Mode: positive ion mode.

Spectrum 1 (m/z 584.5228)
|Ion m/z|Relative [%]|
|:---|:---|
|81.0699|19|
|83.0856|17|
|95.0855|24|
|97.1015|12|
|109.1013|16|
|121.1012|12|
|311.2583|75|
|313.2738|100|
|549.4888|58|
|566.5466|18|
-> Fragments are those of a diacylglycerol. Mass fits DG 16:0_16:1, C35H66O5, as [M+NH4]+. RT 745 s.

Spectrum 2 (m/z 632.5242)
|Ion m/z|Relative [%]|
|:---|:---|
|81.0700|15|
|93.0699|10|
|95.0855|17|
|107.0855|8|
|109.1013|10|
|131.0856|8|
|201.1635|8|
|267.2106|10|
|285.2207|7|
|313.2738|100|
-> Fragments: 313.2738 C19H37O3+, 95.0855 C7H11+, 81.0700 C6H9+. Ion C39H70NO5+, likely [M+NH4]+ of C39H66O5; structure open. Estimated probability 0.98. RT 687 s.

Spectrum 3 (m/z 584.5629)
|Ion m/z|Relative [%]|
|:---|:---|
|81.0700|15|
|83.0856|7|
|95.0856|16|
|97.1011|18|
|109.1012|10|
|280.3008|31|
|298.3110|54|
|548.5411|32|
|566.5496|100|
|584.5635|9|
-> Main product ions: 566.5496 C36H72NO3+, 298.3110 C19H40NO+. Ion C36H74NO4+, likely [M+H]+ of C36H73NO4; structure open. Class: Sphingolipids. Estimated probability 0.96. RT 688 s.

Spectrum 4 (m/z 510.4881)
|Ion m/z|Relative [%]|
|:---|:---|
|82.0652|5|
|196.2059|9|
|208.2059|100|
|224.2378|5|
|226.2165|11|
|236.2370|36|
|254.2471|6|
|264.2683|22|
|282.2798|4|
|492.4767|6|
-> Lipid Cer 32:1;O2 (C32H63NO3, [M+H]+); chains and positions are not fixed. Estimated probability 0.95. RT 642 s.

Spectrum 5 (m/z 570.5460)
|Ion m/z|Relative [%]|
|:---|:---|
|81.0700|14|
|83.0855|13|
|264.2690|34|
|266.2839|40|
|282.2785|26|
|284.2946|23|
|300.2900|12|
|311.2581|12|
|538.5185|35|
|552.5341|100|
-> Ion C35H72NO4+, likely [M+H]+ of C35H71NO4; structure open. Class: Sphingolipids. Estimated probability 1.00. RT 716 s.

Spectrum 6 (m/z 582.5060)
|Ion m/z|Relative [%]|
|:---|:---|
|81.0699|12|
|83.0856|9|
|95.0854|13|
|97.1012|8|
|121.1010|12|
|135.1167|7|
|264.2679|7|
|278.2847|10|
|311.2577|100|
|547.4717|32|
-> Level 3: DG 16:1_16:1 | C35H64O5 | [M+NH4]+. Double-bond positions are not determined. RT 691 s.

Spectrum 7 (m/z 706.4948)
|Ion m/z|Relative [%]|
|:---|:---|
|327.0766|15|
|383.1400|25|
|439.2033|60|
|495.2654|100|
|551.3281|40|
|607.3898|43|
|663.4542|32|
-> No annotation. RT 706 s.

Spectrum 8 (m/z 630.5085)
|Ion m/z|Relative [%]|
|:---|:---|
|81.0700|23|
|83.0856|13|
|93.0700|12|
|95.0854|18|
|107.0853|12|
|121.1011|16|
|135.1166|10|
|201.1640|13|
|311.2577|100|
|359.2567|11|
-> Fragment formulas: 311.2577 C19H35O3+, 201.1640 C15H21+, 121.1011 C9H13+, 95.0854 C7H11+, 83.0856 C6H11+, 81.0700 C6H9+. diacylglycerol; DG 16:1_20:5; C39H64O5; [M+NH4]+. RT 653 s.

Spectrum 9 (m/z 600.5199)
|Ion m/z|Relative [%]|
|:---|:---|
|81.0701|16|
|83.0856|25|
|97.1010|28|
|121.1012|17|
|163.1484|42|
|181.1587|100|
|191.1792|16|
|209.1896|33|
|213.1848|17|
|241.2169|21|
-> Best formula C35H66O6 as [M+NH4]+; not identified further. RT 746 s.

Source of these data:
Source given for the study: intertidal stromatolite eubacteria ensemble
Mass spectrometer: Q Exactive
Preparation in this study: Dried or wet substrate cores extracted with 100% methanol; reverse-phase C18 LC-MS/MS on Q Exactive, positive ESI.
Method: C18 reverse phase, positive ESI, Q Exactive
Extract: methanol (100%)
Setting: Middle of pool
Material: stromatolite substrate core
Core depth: bottom
Time: day 2
Dataset: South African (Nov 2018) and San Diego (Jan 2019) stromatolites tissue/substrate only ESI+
